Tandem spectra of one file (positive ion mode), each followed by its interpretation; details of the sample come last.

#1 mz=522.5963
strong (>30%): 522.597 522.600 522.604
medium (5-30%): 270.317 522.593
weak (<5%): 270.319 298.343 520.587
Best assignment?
The ion is C36H76N+.
Fragment ions: 522.600: C36H76N+ precursor | 522.597: C36H76N+ precursor | 522.593: C36H76N+ precursor | 270.317: C18H40N+

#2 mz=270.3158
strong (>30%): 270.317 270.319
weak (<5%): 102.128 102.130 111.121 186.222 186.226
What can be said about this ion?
The ion is C18H40N+. Likely class: Organonitrogen compounds.
Fragment ions: 270.317: C18H40N+ precursor | 186.222: C12H28N+ loss of C6H12 | 102.128: C6H16N+ loss of C12H24

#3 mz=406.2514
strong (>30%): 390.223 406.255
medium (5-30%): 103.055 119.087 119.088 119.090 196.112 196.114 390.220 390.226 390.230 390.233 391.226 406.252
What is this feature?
C30H31N, seen as [M+H]+; assigned to diAMS, CC(C)(c1ccccc1)c1ccc(Nc2ccc(C(C)(C)c3ccccc3)cc2)cc1.
Fragment ions: 406.255: C30H32N+ precursor | 406.252: C30H32N+ precursor | 390.223: C29H28N+ loss of CH4 | 390.220: C29H28N+ loss of CH4 | 196.112: C14H14N+ | 119.087: C9H11+ (piece *C(C)(C)c1ccccc1) | 103.055: C8H7+

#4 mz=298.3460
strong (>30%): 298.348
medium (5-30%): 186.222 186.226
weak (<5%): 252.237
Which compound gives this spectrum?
The ion is C20H44N+.
Fragment ions: 298.348: C20H44N+ precursor | 186.222: C12H28N+ loss of C8H16

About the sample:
Mass spectrometer: timsTOF fleX
Method: timsTOF fleX
Run type: blank
Title: TIMSCONVERT Raw Data LC-TIMS-MS/MS MALDI-TIMS-qTOF-DD MAALDI-TIMS-qTOF-IMS
Tags: timsconvert, penicillium, vibrio cholerae
MassIVE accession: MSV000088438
